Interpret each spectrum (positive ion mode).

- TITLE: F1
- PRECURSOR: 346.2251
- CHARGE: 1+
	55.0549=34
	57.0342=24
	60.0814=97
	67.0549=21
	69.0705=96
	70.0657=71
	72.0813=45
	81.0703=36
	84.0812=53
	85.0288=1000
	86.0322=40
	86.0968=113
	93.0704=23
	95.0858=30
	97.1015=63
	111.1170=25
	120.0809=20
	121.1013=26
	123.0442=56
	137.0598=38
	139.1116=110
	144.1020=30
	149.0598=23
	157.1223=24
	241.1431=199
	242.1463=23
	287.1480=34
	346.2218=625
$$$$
Likely formula C17H31NO6 ([M+H]+, ion C17H32NO6+). Observed at 141 s.
Peaks: 60.0814 = C3H10N+ | 69.0705 = C5H9+ | 70.0657 = C4H8N+ | 72.0813 = C4H10N+ | 84.0812 = C5H10N+ | 85.0288 = C4H5O2+ | 86.0968 = C5H12N+ | 97.1015 = C7H13+ | 123.0442 = C7H7O2+ | 139.1116 = C9H15O+ | 241.1431 = C13H21O4+ | 346.2218 = precursor

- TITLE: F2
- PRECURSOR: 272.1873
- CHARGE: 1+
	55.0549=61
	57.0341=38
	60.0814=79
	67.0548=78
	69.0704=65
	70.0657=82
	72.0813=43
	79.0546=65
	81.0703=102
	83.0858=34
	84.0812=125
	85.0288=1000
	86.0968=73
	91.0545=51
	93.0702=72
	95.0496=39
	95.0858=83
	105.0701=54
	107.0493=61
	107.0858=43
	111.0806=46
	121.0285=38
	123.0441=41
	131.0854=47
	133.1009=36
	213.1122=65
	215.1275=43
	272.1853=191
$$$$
Lipid: CAR 7:1 (C14H25NO4, [M+H]+). Observed at 144 s.
Peaks: 55.0549 = C4H7+ | 60.0814 = C3H10N+ | 67.0548 = C5H7+ | 69.0704 = C5H9+ | 70.0657 = C4H8N+ | 72.0813 = C4H10N+ | 79.0546 = C6H7+ | 81.0703 = C6H9+ | 84.0812 = C5H10N+ | 85.0288 = C4H5O2+ | 86.0968 = C5H12N+ | 91.0545 = C7H7+ | 93.0702 = C7H9+ | 95.0858 = C7H11+ | 105.0701 = C8H9+ | 107.0493 = C7H7O+ | 107.0858 = C8H11+ | 111.0806 = C7H11O+ | 123.0441 = C7H7O2+ | 131.0854 = C10H11+ | 213.1122 = C11H17O4+ loss of C3H9N | 215.1275 = C11H19O4+ loss of C3H7N | 272.1853 = precursor

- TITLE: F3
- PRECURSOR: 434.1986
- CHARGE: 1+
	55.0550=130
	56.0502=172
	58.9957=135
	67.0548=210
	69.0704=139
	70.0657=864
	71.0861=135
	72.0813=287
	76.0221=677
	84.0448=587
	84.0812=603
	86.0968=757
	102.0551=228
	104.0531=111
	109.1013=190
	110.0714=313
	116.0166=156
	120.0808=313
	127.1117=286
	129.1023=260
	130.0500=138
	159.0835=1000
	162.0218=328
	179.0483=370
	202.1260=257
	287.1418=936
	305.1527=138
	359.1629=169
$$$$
Likely formula C18H31N3O7S ([M+H]+, ion C18H32N3O7S+). Class: Carboxylic acids and derivatives. Observed at 144 s.
Peaks: 55.0550 = C4H7+ | 56.0502 = C3H6N+ | 58.9957 = C2H3S+ | 67.0548 = C5H7+ | 69.0704 = C5H9+ | 70.0657 = C4H8N+ | 71.0861 = C5H11+ | 72.0813 = C4H10N+ | 76.0221 = C2H6NS+ | 84.0448 = C4H6NO+ | 84.0812 = C5H10N+ | 86.0968 = C5H12N+ | 102.0551 = C4H8NO2+ | 104.0531 = C4H10NS+ | 109.1013 = C8H13+ | 110.0714 = C5H8N3+ | 116.0166 = C4H6NOS+ | 120.0808 = C8H10N+ | 127.1117 = C8H15O+ | 129.1023 = C6H13N2O+ | 130.0500 = C5H8NO3+ | 159.0835 = C8H15OS+ | 162.0218 = C5H8NO3S+ | 179.0483 = C5H11N2O3S+ | 202.1260 = C10H20NOS+ | 287.1418 = C13H23N2O3S+ | 305.1527 = C13H25N2O4S+ | 359.1629 = C16H27N2O5S+ loss of C2H5NO2
Candidates for C18H31N3O7S [M+H]+, with the chance of each: CCCCCC(=O)CCSCC(NC(=O)CCC(N)C(=O)O)C(=O)NCC(=O)O (in silico), p=0.20 | CCCCCC(CC=O)SCC(NC(=O)CCC(N)C(=O)O)C(=O)NCC(=O)O, p=0.04 | not listed, p=0.76

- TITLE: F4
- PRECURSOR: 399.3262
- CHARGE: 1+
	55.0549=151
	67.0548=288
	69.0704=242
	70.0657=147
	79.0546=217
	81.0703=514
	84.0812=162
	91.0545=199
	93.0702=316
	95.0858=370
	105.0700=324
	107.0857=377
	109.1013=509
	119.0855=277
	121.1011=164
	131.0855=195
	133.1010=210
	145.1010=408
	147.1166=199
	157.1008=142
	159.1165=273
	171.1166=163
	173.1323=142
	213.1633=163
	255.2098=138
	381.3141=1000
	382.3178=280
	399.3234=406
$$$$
Precursor ion composition C27H43O2+; no structure assigned. Observed at 158 s.
Peaks: 55.0549 = C4H7+ | 67.0548 = C5H7+ | 69.0704 = C5H9+ | 79.0546 = C6H7+ | 81.0703 = C6H9+ | 91.0545 = C7H7+ | 93.0702 = C7H9+ | 95.0858 = C7H11+ | 105.0700 = C8H9+ | 107.0857 = C8H11+ | 109.1013 = C8H13+ | 119.0855 = C9H11+ | 121.1011 = C9H13+ | 131.0855 = C10H11+ | 133.1010 = C10H13+ | 145.1010 = C11H13+ | 147.1166 = C11H15+ | 157.1008 = C12H13+ | 159.1165 = C12H15+ | 171.1166 = C13H15+ | 173.1323 = C13H17+ | 213.1633 = C16H21+ | 381.3141 = C27H41O+ loss of H2O | 399.3234 = precursor

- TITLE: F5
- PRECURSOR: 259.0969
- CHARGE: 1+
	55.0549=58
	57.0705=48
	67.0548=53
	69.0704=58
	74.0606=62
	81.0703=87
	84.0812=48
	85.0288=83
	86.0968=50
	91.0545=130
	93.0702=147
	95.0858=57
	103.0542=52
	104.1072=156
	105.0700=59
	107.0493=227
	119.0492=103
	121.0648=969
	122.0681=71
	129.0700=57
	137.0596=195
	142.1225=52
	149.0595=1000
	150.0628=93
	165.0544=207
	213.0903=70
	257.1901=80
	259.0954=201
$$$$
Composition C15H15O4+; not identified further. Class: Stilbenes. Observed at 159 s.
Peaks: 55.0549 = C4H7+ | 57.0705 = C4H9+ | 67.0548 = C5H7+ | 69.0704 = C5H9+ | 81.0703 = C6H9+ | 85.0288 = C4H5O2+ | 91.0545 = C7H7+ | 93.0702 = C7H9+ | 95.0858 = C7H11+ | 103.0542 = C8H7+ | 105.0700 = C8H9+ | 107.0493 = C7H7O+ | 119.0492 = C8H7O+ | 121.0648 = C8H9O+ | 129.0700 = C10H9+ | 137.0596 = C8H9O2+ | 149.0595 = C9H9O2+ | 165.0544 = C9H9O3+ loss of C6H6O | 213.0903 = C14H13O2+ loss of CH2O2 | 259.0954 = precursor

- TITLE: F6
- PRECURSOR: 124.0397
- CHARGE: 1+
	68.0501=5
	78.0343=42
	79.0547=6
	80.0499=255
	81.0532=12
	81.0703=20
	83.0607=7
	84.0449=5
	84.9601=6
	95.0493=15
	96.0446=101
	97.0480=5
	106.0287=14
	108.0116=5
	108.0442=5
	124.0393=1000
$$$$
Composition C6H6NO2+; not identified further. Observed at 161 s.
Peaks: 78.0343 = C5H4N+ loss of CH2O2 | 80.0499 = C5H6N+ loss of CO2 | 96.0446 = C5H6NO+ loss of CO | 106.0287 = C6H4NO+ loss of H2O | 124.0393 = precursor

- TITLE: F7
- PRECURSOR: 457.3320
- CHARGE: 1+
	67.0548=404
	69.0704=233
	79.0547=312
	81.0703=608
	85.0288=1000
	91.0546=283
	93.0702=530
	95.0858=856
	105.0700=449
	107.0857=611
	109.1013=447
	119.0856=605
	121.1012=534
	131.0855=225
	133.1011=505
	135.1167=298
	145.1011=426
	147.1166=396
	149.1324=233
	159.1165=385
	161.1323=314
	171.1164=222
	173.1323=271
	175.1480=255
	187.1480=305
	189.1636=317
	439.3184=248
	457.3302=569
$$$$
Precursor ion composition C29H45O4+; no structure assigned. Observed at 162 s.
Peaks: 67.0548 = C5H7+ | 69.0704 = C5H9+ | 79.0547 = C6H7+ | 81.0703 = C6H9+ | 85.0288 = C4H5O2+ | 91.0546 = C7H7+ | 93.0702 = C7H9+ | 95.0858 = C7H11+ | 105.0700 = C8H9+ | 107.0857 = C8H11+ | 109.1013 = C8H13+ | 119.0856 = C9H11+ | 121.1012 = C9H13+ | 131.0855 = C10H11+ | 133.1011 = C10H13+ | 135.1167 = C10H15+ | 145.1011 = C11H13+ | 147.1166 = C11H15+ | 149.1324 = C11H17+ | 159.1165 = C12H15+ | 161.1323 = C12H17+ | 171.1164 = C13H15+ | 173.1323 = C13H17+ | 175.1480 = C13H19+ | 187.1480 = C14H19+ | 189.1636 = C14H21+ | 457.3302 = precursor

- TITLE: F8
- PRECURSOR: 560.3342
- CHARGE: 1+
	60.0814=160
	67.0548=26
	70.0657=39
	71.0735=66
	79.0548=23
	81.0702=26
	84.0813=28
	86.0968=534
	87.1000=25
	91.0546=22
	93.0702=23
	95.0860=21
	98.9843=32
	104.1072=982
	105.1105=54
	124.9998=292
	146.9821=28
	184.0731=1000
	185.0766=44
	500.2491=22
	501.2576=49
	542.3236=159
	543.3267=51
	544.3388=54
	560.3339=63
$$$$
Composition C26H52NNaO8P+; not identified further. Another ion of the same compound would help confirm this. Observed at 165 s.
Peaks: 60.0814 = C3H10N+ | 86.0968 = C5H12N+ | 104.1072 = C5H14NO+ | 501.2576 = C23H43NaO8P+ loss of C3H9N | 542.3236 = C26H50NNaO7P+ loss of H2O | 560.3339 = precursor

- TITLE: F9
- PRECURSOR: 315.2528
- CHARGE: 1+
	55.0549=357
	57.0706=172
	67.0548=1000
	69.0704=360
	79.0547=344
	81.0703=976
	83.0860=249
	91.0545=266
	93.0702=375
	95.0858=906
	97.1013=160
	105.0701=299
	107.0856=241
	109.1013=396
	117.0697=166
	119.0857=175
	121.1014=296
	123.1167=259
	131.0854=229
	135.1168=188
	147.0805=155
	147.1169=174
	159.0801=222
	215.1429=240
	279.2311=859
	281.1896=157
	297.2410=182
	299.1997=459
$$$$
Likely formula C18H34O4 ([M+H]+, ion C18H35O4+). Observed at 167 s.
Peaks: 55.0549 = C4H7+ | 57.0706 = C4H9+ | 67.0548 = C5H7+ | 69.0704 = C5H9+ | 79.0547 = C6H7+ | 81.0703 = C6H9+ | 83.0860 = C6H11+ | 91.0545 = C7H7+ | 93.0702 = C7H9+ | 95.0858 = C7H11+ | 97.1013 = C7H13+ | 105.0701 = C8H9+ | 107.0856 = C8H11+ | 109.1013 = C8H13+ | 117.0697 = C9H9+ | 119.0857 = C9H11+ | 121.1014 = C9H13+ | 123.1167 = C9H15+ | 131.0854 = C10H11+ | 135.1168 = C10H15+ | 147.0805 = C10H11O+ | 147.1169 = C11H15+ | 279.2311 = C18H31O2+ loss of 2 H2O

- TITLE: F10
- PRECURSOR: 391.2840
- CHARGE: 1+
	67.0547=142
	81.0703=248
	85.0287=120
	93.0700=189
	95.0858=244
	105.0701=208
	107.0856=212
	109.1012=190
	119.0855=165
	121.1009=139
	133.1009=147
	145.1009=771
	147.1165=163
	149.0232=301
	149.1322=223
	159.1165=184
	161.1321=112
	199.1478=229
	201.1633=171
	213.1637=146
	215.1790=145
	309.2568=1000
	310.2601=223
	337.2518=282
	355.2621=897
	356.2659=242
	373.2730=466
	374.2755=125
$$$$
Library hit: 12-Ketolithocholic acid; C24H38O4; [M+H]+; CC(CCC(=O)O)C1CCC2C3CCC4CC(O)CCC4(C)C3CC(=O)C12C. Observed at 168 s.
Peaks: 67.0547 = C5H7+ | 81.0703 = C6H9+ | 93.0700 = C7H9+ | 95.0858 = C7H11+ | 105.0701 = C8H9+ | 107.0856 = C8H11+ | 109.1012 = C8H13+ | 119.0855 = C9H11+ | 121.1009 = C9H13+ | 133.1009 = C10H13+ | 145.1009 = C11H13+ | 147.1165 = C11H15+ | 149.1322 = C11H17+ | 159.1165 = C12H15+ | 161.1321 = C12H17+ | 199.1478 = C15H19+ | 201.1633 = C15H21+ | 213.1637 = C16H21+ | 215.1790 = C16H23+ | 309.2568 = C23H33+ loss of CH6O4 | 337.2518 = C24H33O+ loss of 3 H2O | 355.2621 = C24H35O2+ loss of 2 H2O | 373.2730 = C24H37O3+ loss of H2O

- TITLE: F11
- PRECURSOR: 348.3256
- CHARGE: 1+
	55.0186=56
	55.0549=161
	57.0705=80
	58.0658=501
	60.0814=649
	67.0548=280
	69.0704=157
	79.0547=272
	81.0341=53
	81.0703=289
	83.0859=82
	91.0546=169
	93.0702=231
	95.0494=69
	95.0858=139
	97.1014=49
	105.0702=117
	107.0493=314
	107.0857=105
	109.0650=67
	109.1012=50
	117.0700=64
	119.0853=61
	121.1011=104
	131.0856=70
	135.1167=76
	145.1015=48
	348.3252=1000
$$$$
Level 4: C23H42NO+. Observed at 180 s.
Peaks: 55.0186 = C3H3O+ | 55.0549 = C4H7+ | 57.0705 = C4H9+ | 58.0658 = C3H8N+ | 60.0814 = C3H10N+ | 67.0548 = C5H7+ | 69.0704 = C5H9+ | 79.0547 = C6H7+ | 81.0341 = C5H5O+ | 81.0703 = C6H9+ | 83.0859 = C6H11+ | 91.0546 = C7H7+ | 93.0702 = C7H9+ | 95.0494 = C6H7O+ | 95.0858 = C7H11+ | 97.1014 = C7H13+ | 105.0702 = C8H9+ | 107.0493 = C7H7O+ | 107.0857 = C8H11+ | 109.0650 = C7H9O+ | 109.1012 = C8H13+ | 117.0700 = C9H9+ | 119.0853 = C9H11+ | 121.1011 = C9H13+ | 131.0856 = C10H11+ | 135.1167 = C10H15+ | 145.1015 = C11H13+ | 348.3252 = precursor

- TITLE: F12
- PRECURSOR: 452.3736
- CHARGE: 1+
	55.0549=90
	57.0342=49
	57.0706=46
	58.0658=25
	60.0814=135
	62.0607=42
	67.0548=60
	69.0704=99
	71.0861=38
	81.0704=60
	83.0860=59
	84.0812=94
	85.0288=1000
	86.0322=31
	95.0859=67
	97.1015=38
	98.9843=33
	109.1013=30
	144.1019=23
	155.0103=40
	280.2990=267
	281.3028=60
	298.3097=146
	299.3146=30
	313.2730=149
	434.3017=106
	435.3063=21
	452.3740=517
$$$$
Composition C27H50NO4+; not identified further. Observed at 183 s.
Peaks: 55.0549 = C4H7+ | 57.0342 = C3H5O+ | 57.0706 = C4H9+ | 60.0814 = C3H10N+ | 62.0607 = C2H8NO+ | 67.0548 = C5H7+ | 69.0704 = C5H9+ | 81.0704 = C6H9+ | 83.0860 = C6H11+ | 84.0812 = C5H10N+ | 85.0288 = C4H5O2+ | 95.0859 = C7H11+ | 280.2990 = C19H38N+ | 298.3097 = C19H40NO+ | 313.2730 = C19H37O3+ | 452.3740 = precursor

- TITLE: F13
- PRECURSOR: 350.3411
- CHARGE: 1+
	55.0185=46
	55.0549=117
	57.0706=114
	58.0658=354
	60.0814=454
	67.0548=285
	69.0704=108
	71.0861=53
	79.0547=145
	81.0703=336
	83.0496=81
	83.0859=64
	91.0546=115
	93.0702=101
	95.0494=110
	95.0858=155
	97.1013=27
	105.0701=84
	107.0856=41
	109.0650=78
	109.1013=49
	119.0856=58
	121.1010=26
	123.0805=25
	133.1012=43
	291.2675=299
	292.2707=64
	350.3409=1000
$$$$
Best ion formula, uncertain: C23H44NO+. Observed at 184 s.
Peaks: 55.0185 = C3H3O+ | 55.0549 = C4H7+ | 57.0706 = C4H9+ | 58.0658 = C3H8N+ | 60.0814 = C3H10N+ | 67.0548 = C5H7+ | 69.0704 = C5H9+ | 71.0861 = C5H11+ | 79.0547 = C6H7+ | 81.0703 = C6H9+ | 83.0496 = C5H7O+ | 83.0859 = C6H11+ | 91.0546 = C7H7+ | 93.0702 = C7H9+ | 95.0494 = C6H7O+ | 95.0858 = C7H11+ | 97.1013 = C7H13+ | 105.0701 = C8H9+ | 107.0856 = C8H11+ | 109.0650 = C7H9O+ | 109.1013 = C8H13+ | 119.0856 = C9H11+ | 121.1010 = C9H13+ | 123.0805 = C8H11O+ | 133.1012 = C10H13+ | 291.2675 = C20H35O+ loss of C3H9N | 350.3409 = precursor

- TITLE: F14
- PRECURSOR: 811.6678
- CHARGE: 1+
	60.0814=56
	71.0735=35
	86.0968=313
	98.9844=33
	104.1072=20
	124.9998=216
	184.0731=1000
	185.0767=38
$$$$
Lipid: SM 42:3;O2 (C47H91N2O6P, [M+H]+). Observed at 189 s.
Peaks: 60.0814 = C3H10N+ | 86.0968 = C5H12N+ | 124.9998 = C2H6O4P+ | 184.0731 = C5H15NO4P+

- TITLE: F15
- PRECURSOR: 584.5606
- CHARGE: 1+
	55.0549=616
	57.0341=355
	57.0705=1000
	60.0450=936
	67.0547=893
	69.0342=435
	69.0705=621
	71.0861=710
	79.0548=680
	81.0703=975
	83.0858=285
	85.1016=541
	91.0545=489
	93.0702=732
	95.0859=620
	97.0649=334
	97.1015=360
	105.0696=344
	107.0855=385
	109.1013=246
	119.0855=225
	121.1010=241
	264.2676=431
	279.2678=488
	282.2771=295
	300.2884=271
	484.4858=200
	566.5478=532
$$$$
Formula only (level 4): C36H73NO4, [M+H]+. Observed at 250 s.
Peaks: 55.0549 = C4H7+ | 57.0341 = C3H5O+ | 57.0705 = C4H9+ | 60.0450 = C2H6NO+ | 67.0547 = C5H7+ | 69.0342 = C4H5O+ | 69.0705 = C5H9+ | 71.0861 = C5H11+ | 79.0548 = C6H7+ | 81.0703 = C6H9+ | 83.0858 = C6H11+ | 85.1016 = C6H13+ | 91.0545 = C7H7+ | 93.0702 = C7H9+ | 95.0859 = C7H11+ | 97.0649 = C6H9O+ | 97.1015 = C7H13+ | 105.0696 = C8H9+ | 107.0855 = C8H11+ | 109.1013 = C8H13+ | 119.0855 = C9H11+ | 121.1010 = C9H13+ | 279.2678 = C19H35O+

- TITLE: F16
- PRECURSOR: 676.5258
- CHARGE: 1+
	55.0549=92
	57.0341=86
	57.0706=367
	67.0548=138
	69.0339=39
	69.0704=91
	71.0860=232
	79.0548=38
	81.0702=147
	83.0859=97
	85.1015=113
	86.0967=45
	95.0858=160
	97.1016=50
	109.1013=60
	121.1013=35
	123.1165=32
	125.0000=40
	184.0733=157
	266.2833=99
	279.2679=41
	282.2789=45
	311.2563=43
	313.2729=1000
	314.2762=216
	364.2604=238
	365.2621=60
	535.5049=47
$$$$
Likely formula C37H74NO7P ([M+H]+, ion C37H75NO7P+). Class: Glycerophospholipids. Observed at 253 s.
Peaks: 55.0549 = C4H7+ | 57.0341 = C3H5O+ | 57.0706 = C4H9+ | 67.0548 = C5H7+ | 69.0704 = C5H9+ | 71.0860 = C5H11+ | 81.0702 = C6H9+ | 83.0859 = C6H11+ | 85.1015 = C6H13+ | 86.0967 = C5H12N+ | 95.0858 = C7H11+ | 97.1016 = C7H13+ | 109.1013 = C8H13+ | 125.0000 = C2H6O4P+ | 184.0733 = C5H15NO4P+ | 279.2679 = C19H35O+ | 282.2789 = C18H36NO+ | 313.2729 = C19H37O3+ | 364.2604 = C18H39NO4P+

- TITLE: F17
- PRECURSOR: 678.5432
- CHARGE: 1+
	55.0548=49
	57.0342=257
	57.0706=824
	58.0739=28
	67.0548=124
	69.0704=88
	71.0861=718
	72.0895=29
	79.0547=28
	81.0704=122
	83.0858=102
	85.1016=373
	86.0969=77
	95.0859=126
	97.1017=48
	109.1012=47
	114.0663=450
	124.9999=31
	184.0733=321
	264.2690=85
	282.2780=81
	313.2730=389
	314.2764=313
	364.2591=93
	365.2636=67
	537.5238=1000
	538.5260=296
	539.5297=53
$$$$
Composition C37H77NO7P+; not identified further. Observed at 262 s.
Peaks: 55.0548 = C4H7+ | 57.0342 = C3H5O+ | 57.0706 = C4H9+ | 67.0548 = C5H7+ | 69.0704 = C5H9+ | 71.0861 = C5H11+ | 81.0704 = C6H9+ | 83.0858 = C6H11+ | 85.1016 = C6H13+ | 86.0969 = C5H12N+ | 95.0859 = C7H11+ | 97.1017 = C7H13+ | 109.1012 = C8H13+ | 184.0733 = C5H15NO4P+ | 264.2690 = C18H34N+ | 313.2730 = C19H37O3+ | 537.5238 = C35H69O3+

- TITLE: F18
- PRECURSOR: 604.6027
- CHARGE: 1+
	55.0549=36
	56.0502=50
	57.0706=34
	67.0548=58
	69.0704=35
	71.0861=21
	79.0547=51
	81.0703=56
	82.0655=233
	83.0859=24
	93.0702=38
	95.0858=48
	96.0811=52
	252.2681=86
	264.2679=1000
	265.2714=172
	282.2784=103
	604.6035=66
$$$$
Composition C40H78NO2+; not identified further. Observed at 301 s.
Peaks: 56.0502 = C3H6N+ | 67.0548 = C5H7+ | 79.0547 = C6H7+ | 81.0703 = C6H9+ | 82.0655 = C5H8N+ | 95.0858 = C7H11+ | 96.0811 = C6H10N+ | 252.2681 = C17H34N+ | 264.2679 = C18H34N+ | 282.2784 = C18H36NO+ | 604.6035 = precursor

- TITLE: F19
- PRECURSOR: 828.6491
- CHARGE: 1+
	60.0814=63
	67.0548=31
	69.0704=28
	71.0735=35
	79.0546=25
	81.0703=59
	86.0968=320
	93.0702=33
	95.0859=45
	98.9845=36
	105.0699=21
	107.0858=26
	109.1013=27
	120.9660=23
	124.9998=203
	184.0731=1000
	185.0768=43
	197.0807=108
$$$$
Composition C47H91NO8P+; not identified further. Observed at 301 s.
Peaks: 60.0814 = C3H10N+ | 81.0703 = C6H9+ | 86.0968 = C5H12N+ | 95.0859 = C7H11+ | 124.9998 = C2H6O4P+ | 184.0731 = C5H15NO4P+ | 197.0807 = C10H13O4+

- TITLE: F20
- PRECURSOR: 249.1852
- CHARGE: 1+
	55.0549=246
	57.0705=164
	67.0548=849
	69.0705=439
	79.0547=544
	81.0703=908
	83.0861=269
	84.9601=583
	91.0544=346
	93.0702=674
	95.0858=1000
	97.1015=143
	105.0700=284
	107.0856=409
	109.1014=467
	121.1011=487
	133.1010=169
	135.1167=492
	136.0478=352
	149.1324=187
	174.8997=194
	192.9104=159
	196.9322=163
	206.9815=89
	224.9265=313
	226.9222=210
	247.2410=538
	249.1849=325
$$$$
Composition C16H25O2+; not identified further. Observed at 406 s.
Peaks: 55.0549 = C4H7+ | 57.0705 = C4H9+ | 67.0548 = C5H7+ | 69.0705 = C5H9+ | 79.0547 = C6H7+ | 81.0703 = C6H9+ | 83.0861 = C6H11+ | 91.0544 = C7H7+ | 93.0702 = C7H9+ | 95.0858 = C7H11+ | 97.1015 = C7H13+ | 105.0700 = C8H9+ | 107.0856 = C8H11+ | 109.1014 = C8H13+ | 121.1011 = C9H13+ | 133.1010 = C10H13+ | 135.1167 = C10H15+ | 149.1324 = C11H17+ | 249.1849 = precursor

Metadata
Source: Mus musculus
Instrument: Q Exactive Plus
Intestine segment position: B
Treatment: carnitine
Health: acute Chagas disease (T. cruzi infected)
Material: large intestine tissue
Time: 10 days of treatment
Data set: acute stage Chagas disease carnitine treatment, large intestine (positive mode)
